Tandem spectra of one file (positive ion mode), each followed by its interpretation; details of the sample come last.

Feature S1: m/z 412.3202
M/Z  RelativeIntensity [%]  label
67.0546  6  C5H7+
69.0702  7  C5H9+
70.0654  9  C4H8N+
81.0700  11  C6H9+
85.0649  5  C5H9O+
89.0596  5
93.0699  5  C7H9+
95.0855  9  C7H11+
107.0855  7  C8H11+
121.1012  6
131.0854  5  C10H11+
133.1010  5
147.1166  5  C11H15+
412.3205  100  C27H42NO2+ (precursor)
Composition C27H42NO2+; not identified further. Confidence 0.93. RT 266 s.

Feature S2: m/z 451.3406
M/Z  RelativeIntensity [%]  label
67.0545  27  C5H7+
81.0700  38  C6H9+
85.0648  100  C5H9O+
95.0855  38  C7H11+
107.0854  24  C8H11+
109.1011  48  C8H13+
119.0855  22  C9H11+
133.1011  26
145.1012  22  C11H13+
213.1637  30  C16H21+
323.2361  26
341.2473  35
397.3110  47  C27H41O2+
415.3225  41
Composition C27H47O5+; not identified further. Class: Steroids and steroid derivatives. Confidence 1.00. RT 284 s.

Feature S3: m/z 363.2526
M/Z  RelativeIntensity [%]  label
119.0855  21  C9H11+
135.1167  16  C10H15+
145.1011  15  C11H13+
147.1167  22  C11H15+
159.1167  16  C12H15+
161.1324  15  C12H17+
173.1324  32  C13H17+
253.1948  36
281.2257  65  C21H29+
299.2361  100  C21H31O+
317.2470  56  C21H33O2+
327.2313  93  C22H31O2+
345.2423  66  C22H33O3+
363.2527  27  C22H35O4+ (precursor)
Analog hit: Hecogenin | CC1CCC2(OC1)OC1CC3C4CCC5CC(O)CCC5(C)C4CC(=O)C3(C)C1C2C | [M+H]+ | delta -68.0626 | -C5H8. That gives C22H34O4 ([M+H]+). The scaffold is a hypothesis. RT 280 s.

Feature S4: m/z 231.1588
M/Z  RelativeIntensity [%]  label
55.0546  13  C4H7+
69.0701  27  C5H9+
81.0700  21  C6H9+
83.0855  31  C6H11+
86.0964  18
93.0698  25  C7H9+
95.0855  22  C7H11+
97.0647  15  C6H9O+
107.0855  23  C8H11+
109.1010  15  C8H13+
121.1010  21
149.1324  100  C11H17+
167.1429  85  C11H19O+
185.1533  28  C11H21O2+
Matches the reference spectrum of Dodecanedioic acid. Formula C12H22O4, ion [M+H]+, structure O=C(O)CCCCCCCCCCC(=O)O. Branching and double-bond position are not determined by this spectrum. Compound class: Lipids and lipid-like molecules / Fatty Acyls. RT 264 s.

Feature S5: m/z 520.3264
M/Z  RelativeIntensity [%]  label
102.0549  15  C4H8NO2+
130.0499  21  C5H8NO3+
145.1011  56  C11H13+
147.1168  12  C11H15+
148.0603  51  C5H10NO4+
149.1324  23  C11H17+
199.1478  12  C15H19+
201.1636  11  C15H21+
309.2569  100  C23H33+
337.2520  25  C24H33O+
355.2632  45  C24H35O2+
373.2737  13  C24H37O3+
502.3153  12  C29H44NO6+
520.3262  29  C29H46NO7+ (precursor)
C29H46NO7+; most likely C29H45NO7 as [M+H]+. No structure assigned. Class: Steroids and steroid derivatives. Confidence 0.91. RT 282 s.
Chance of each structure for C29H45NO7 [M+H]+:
- CC(=CCC(=O)NC(CCC(=O)O)C(=O)O)C1CCC2C3C(O)CC4CC(O)CCC4(C)C3CCC12C (in silico), p=0.09
- CC(CCC(=O)NC(CCC(=O)O)C(=O)O)C1CCC2C3CCC4CC(O)CCC4(C)C3CC(=O)C12C (in silico), p=0.05
- none of these, p=0.86

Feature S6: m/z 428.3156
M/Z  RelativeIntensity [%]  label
81.0699  5  C6H9+
89.0597  2
93.0698  3  C7H9+
95.0854  4  C7H11+
100.0756  5  C5H10NO+
109.1011  3  C8H13+
119.0854  3  C9H11+
121.1010  3
128.0704  27  C6H10NO2+
145.1011  3  C11H13+
147.1162  2  C11H15+
161.1323  5  C12H17+
271.2053  4  C19H27O+
428.3181  100  C27H42NO3+ (precursor)
Composition C27H42NO3+; not identified further. Confidence 1.00. RT 271 s.

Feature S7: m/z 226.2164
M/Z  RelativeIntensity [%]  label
57.0703  44  C4H9+
69.0701  100  C5H9+
81.0700  73  C6H9+
83.0855  65  C6H11+
95.0854  75  C7H11+
97.1012  54  C7H13+
109.1011  59  C8H13+
135.1166  43
162.0074  44
184.9691  64
185.0486  44
191.1790  54  C14H23+
203.0584  65
226.2167  73  C14H28NO+ (precursor)
Composition C14H28NO+; not identified further. Confidence 0.98. RT 308 s.

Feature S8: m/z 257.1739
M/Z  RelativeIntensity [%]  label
71.0857  64  C5H11+
79.0543  10  C6H7+
81.0700  19  C6H9+
83.0492  8  C5H7O+
89.0597  11
95.0855  29  C7H11+
99.0804  85  C6H11O+
107.0491  15  C7H7O+
123.0803  14  C8H11O+
170.1903  13
197.1534  100  C12H21O2+
215.1282  10  C11H19O4+
221.1536  12  C14H21O2+
239.1655  19
Composition C14H25O4+; not identified further. Confidence 0.99. RT 276 s.

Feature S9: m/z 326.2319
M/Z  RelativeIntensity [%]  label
81.0700  13  C6H9+
86.0965  100  C5H12N+
89.0597  25
93.0698  15  C7H9+
95.0854  10  C7H11+
107.0855  11  C8H11+
132.1018  76  C6H14NO2+
133.0858  13
133.1012  18
135.1167  19  C10H15+
149.1325  12  C11H17+
177.1272  16  C12H17O+
262.2156  10  C17H28NO+
308.2216  15  C18H30NO3+
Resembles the [M+H]+ spectrum of JA-L-Ile (CCC=CCC1C(=O)CCC1CC(=O)NC(C(=O)O)C(C)CC, m/z 324.2169); the precursor differs by +H2. So [M+H]+ of C18H31NO4. The formula is firmer than the structure. RT 269 s.

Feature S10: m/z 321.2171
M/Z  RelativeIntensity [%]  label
67.0545  4  C5H7+
69.0701  4  C5H9+
81.0448  32  C4H5N2+
81.0700  10  C6H9+
93.0699  4  C7H9+
95.0854  11  C7H11+
117.0698  5  C9H9+
121.1011  4
127.0501  76  C5H7N2O2+
137.0457  26
145.0648  5  C10H9O+
217.1702  4  C14H21N2+
275.2113  27  C17H27N2O+
321.2177  100  C18H29N2O3+ (precursor)
Tentative composition C18H29N2O3+. Confidence 0.57. RT 278 s.

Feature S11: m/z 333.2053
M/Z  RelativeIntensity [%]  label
81.0699  22  C6H9+
95.0854  18  C7H11+
107.0854  13  C8H11+
151.0753  100  C9H11O2+
165.0908  22  C10H13O2+
177.0909  83  C11H13O2+
185.0960  16  C13H13O+
189.0908  60  C12H13O2+
191.1064  77  C12H15O2+
203.1063  26  C13H15O2+
205.1221  23  C13H17O2+
297.1840  21  C20H25O2+
315.1953  23  C20H27O3+
333.2040  47  C20H29O4+ (precursor)
C20H29O4+; most likely C20H28O4 as [M+H]+. No structure assigned. Confidence 0.90. RT 308 s.
Chance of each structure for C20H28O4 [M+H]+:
- 7'-carboxy-gamma-tocotrienol, CC(=CCCC1(C)CCc2cc(O)c(C)c(C)c2O1)CCC(=O)O, p=0.39
- CCOC(=O)C(C)=CCCC1(C)CCc2cc(O)c(C)c(C)c2O1, p=0.11
- none of these, p=0.50

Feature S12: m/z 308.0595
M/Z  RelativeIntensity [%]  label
81.0700  5  C6H9+
83.0856  3
93.0698  4
95.0854  5  C7H11+
107.0491  14  C7H7O+
145.0648  28  C10H9O+
158.9763  100  C7H5Cl2+
159.9794  4
187.9833  6
196.9918  4
238.0543  8
273.0228  14  C16H11Cl2+
291.0337  71  C16H13Cl2O+
292.0364  6
Composition C16H16Cl2NO+; not identified further. Confidence 1.00. RT 283 s.

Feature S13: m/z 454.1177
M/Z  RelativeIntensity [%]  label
91.0541  12  C7H7+
97.0283  8  C5H5O2+
115.0389  3
127.0389  4  C6H7O3+
129.0697  25  C10H9+
144.0654  17  C6H10NO3+
158.9762  100  C7H5Cl2+
162.0760  81  C6H12NO4+
275.0384  69  C16H13Cl2+
276.0416  5
436.1072  3
C22H26Cl2NO5+; most likely C22H25Cl2NO5 as [M+H]+. No structure assigned. Confidence 0.96. RT 273 s.
Chance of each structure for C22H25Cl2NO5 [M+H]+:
- OCC1OC(NC2CCC(c3ccc(Cl)c(Cl)c3)c3ccccc32)C(O)C(O)C1O, p=0.11
- O=C(CNC1CCC(c2ccc(Cl)c(Cl)c2)c2ccccc21)C(O)C(O)C(O)CO (in silico), p=0.04
- none of these, p=0.85

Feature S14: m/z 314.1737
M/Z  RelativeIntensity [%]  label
69.0701  20  C5H9+
84.0808  9  C5H10N+
86.0964  12  C5H12N+
112.0756  63  C6H10NO+
131.0490  12  C9H7O+
141.0697  16  C11H9+
163.0753  6  C10H11O2+
164.1068  6  C10H14NO+
169.0647  78  C12H9O+
197.0595  22  C13H9O2+
201.0907  19  C13H13O2+
229.0858  100  C14H13O3+
230.0892  6
314.1743  20  C19H24NO3+ (precursor)
Composition C19H24NO3+; not identified further. Class: Phenols. Confidence 1.00. RT 303 s.

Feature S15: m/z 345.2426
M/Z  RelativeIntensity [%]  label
81.0700  38  C6H9+
89.0597  60
95.0855  37  C7H11+
107.0854  34  C8H11+
119.0854  32  C9H11+
133.0858  38
133.1011  32
147.1169  38  C11H15+
173.1324  53  C13H17+
253.1947  41  C19H25+
281.2259  84  C21H29+
299.2362  100  C21H31O+
317.2473  36  C21H33O2+
327.2323  62  C22H31O2+
Composition C22H33O3+; not identified further. Confidence 0.99. RT 282 s.

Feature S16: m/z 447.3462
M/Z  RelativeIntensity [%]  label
81.0700  10  C6H9+
93.0698  6  C7H9+
95.0855  9  C7H11+
105.0700  6  C8H9+
107.0856  7  C8H11+
109.1010  7  C8H13+
110.0964  8
119.0856  7  C9H11+
121.1011  6
133.0647  100  C9H9O+
133.1009  7
134.0680  6
152.0567  15
161.1326  5  C12H17+
Composition C28H47O4+; not identified further. Confidence 0.97. RT 301 s.

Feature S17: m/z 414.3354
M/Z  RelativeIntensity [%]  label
70.0654  6  C4H8N+
81.0699  8  C6H9+
84.0809  9  C5H10N+
89.0597  12
93.0699  5  C7H9+
95.0854  9  C7H11+
107.0855  6  C8H11+
109.1011  5  C8H13+
112.0756  41  C6H10NO+
121.1009  7
133.0858  7
161.1323  7  C12H17+
395.2897  7
414.3374  100  C27H44NO2+ (precursor)
Composition C27H44NO2+; not identified further. Confidence 0.99. RT 286 s.

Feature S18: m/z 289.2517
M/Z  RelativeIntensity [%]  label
69.0701  24  C5H9+
81.0699  68  C6H9+
93.0698  29  C7H9+
95.0854  100  C7H11+
107.0854  45  C8H11+
109.1011  78  C8H13+
119.0855  25  C9H11+
121.1011  44
123.1167  38  C9H15+
135.1167  35  C10H15+
149.1324  41  C11H17+
161.1325  24  C12H17+
271.2414  38  C20H31+
289.2523  57  C20H33O+ (precursor)
Composition C20H33O+; not identified further. Confidence 1.00. RT 302 s.

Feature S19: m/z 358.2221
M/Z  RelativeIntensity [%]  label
84.0808  43  C5H10N+
85.0648  69  C5H9O+
93.0698  12  C7H9+
102.0912  35  C5H12NO+
133.1010  17
147.1167  26  C11H15+
148.0967  100  C6H14NO3+
149.1324  13  C11H17+
165.1272  11  C11H17O+
175.1116  15  C12H15O+
193.1221  28  C12H17O2+
294.2054  55  C17H28NO3+
340.2116  47  C18H30NO5+
358.2222  32  C18H32NO6+ (precursor)
C18H32NO6+; most likely C18H31NO6 as [M+H]+. No structure assigned. Confidence 0.94. RT 264 s.

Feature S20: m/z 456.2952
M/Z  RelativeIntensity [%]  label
67.0544  48  C5H7+
81.0699  100  C6H9+
93.0698  62  C7H9+
95.0854  98  C7H11+
105.0697  45  C8H9+
107.0855  63  C8H11+
109.1010  66  C8H13+
119.0854  64  C9H11+
121.1011  63
133.1010  58
135.1166  46  C10H15+
145.1010  45  C11H13+
147.1165  44  C11H15+
263.0815  63
C24H42NO7+; most likely C24H38O7 as [M+NH4]+. No structure assigned. Confidence 0.72. RT 306 s.

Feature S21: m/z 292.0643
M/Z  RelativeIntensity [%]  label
91.0541  8  C7H7+
123.0439  4
129.0697  20  C10H9+
158.9761  100  C7H5Cl2+
159.9794  3
160.9731  4
275.0382  36  C16H13Cl2+
Composition C16H16Cl2N+; not identified further. Confidence 0.99. RT 297 s.

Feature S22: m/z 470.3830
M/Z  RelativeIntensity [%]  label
81.0699  44  C6H9+
93.0698  23  C7H9+
95.0854  41  C7H11+
99.0803  22
107.0854  23  C8H11+
109.1011  30  C8H13+
119.0854  22  C9H11+
133.1011  24
135.1167  24  C10H15+
145.1011  25  C11H13+
159.1168  22  C12H15+
381.3151  100
399.3259  57  C27H43O2+
417.3382  30
Level 3: related to the [M+NH4]+ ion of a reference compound, CCC1C(O)C2C(CC(O)C3(C)C(C(C)CC(C)C(=O)O)CCC23)C2(C)CCC(O)CC12, with +H2 (+2.0157 Da). Formula C27H48O5, [M+NH4]+. The formula is firmer than the structure. RT 304 s.

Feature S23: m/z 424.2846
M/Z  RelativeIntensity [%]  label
67.0544  2  C5H7+
81.0699  3  C6H9+
85.0648  2  C5H9O+
93.0698  2  C7H9+
95.0854  3  C7H11+
107.0854  2  C8H11+
109.1011  2  C8H13+
119.0854  2  C9H11+
121.1010  2
133.1011  2
388.2610  2
406.2735  14  C27H36NO2+
407.2799  2  C27H37NO2+•
424.2844  100  C27H38NO3+ (precursor)
Tentative composition C27H38NO3+. Confidence 0.70. RT 269 s.

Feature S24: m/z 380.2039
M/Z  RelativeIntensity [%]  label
124.0733  6  C5H11NNaO+
170.0787  100  C6H13NNaO3+
334.1983  13  C17H29NNaO4+
380.2045  60  C18H31NNaO6+ (precursor)
C18H31NNaO6+; most likely C18H31NO6 as [M+Na]+. No structure assigned. Confidence 0.99. RT 264 s.

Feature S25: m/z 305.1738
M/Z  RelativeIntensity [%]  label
81.0700  10  C6H9+
95.0854  10  C7H11+
151.0753  100  C9H11O2+
177.0908  35  C11H13O2+
189.0907  36  C12H13O2+
191.1064  21  C12H15O2+
203.1064  11  C13H15O2+
223.1166  35
232.1218  55
241.1271  47
244.2269  26
254.0487  11
269.1529  19  C18H21O2+
287.1626  16
Composition C18H25O4+; not identified further. Confidence 1.00. RT 274 s.

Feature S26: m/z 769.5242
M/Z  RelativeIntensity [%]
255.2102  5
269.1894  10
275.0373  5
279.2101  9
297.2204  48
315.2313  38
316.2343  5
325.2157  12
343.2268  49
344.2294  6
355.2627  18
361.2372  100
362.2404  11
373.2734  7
No confident match or formula. RT 297 s.

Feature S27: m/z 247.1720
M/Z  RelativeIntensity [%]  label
55.0546  7  C4H7+
67.0545  7  C5H7+
69.0701  17  C5H9+
71.0494  5  C4H7O+
81.0699  18  C6H9+
83.0856  19  C6H11+
95.0854  30  C7H11+
107.0855  6  C8H11+
109.1011  24  C8H13+
123.1167  6  C9H15+
135.1166  16  C10H15+
153.1273  19  C10H17O+
231.1411  23  C12H23O2S+
247.1722  100  C13H27O2S+ (precursor)
Tentative composition C13H27O2S+. Confidence 0.55. RT 267 s.

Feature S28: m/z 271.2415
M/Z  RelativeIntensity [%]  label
81.0700  31  C6H9+
95.0855  45  C7H11+
107.0854  21  C8H11+
109.1011  32  C8H13+
119.0855  16  C9H11+
121.1011  17
123.1167  14  C9H15+
135.1167  14  C10H15+
147.1167  15  C11H15+
161.1324  23  C12H17+
163.1481  15  C12H19+
175.1481  18  C13H19+
215.1795  15  C16H23+
271.2416  100  C20H31+ (precursor)
Composition C20H31+; not identified further. Confidence 1.00. RT 302 s.

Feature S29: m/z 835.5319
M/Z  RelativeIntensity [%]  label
67.0545  10  C5H7+
79.0543  24  C6H7+
81.0335  37  C5H5O+
81.0699  17  C6H9+
83.0492  23  C5H7O+
89.0598  10
91.0541  16  C7H7+
93.0697  15  C7H9+
95.0490  16  C6H7O+
95.0856  14  C7H11+
105.0698  16  C8H9+
131.0854  15  C10H11+
380.2042  12
427.2456  100  C24H36NaO5+
Composition C48H76NaO10+; not identified further. Another ion of the same compound would help confirm this. Confidence 0.90. RT 264 s.

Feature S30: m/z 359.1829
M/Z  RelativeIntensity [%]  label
81.0701  1  C6H9+
93.0698  1  C7H9+
95.0856  1  C7H11+
121.1011  1
133.1009  1
147.1169  1  C11H15+
158.1540  2
161.1325  1  C12H17+
285.0995  1
303.1108  1
341.1724  13  C19H26NaO4+
341.2080  1
342.1752  1
359.1828  100  C19H28NaO5+ (precursor)
C19H28NaO5+; most likely C19H28O5 as [M+Na]+. No structure assigned. Confidence 0.91. RT 293 s.

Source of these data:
Source: Homo sapiens
MS platform: Q Exactive
Study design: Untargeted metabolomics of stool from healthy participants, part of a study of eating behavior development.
Clinical group: healthy
Method: C18 RP-UHPLC, Q Exactive, positive mode
Material: stool
Extract: ethanol-water (9:1)
Data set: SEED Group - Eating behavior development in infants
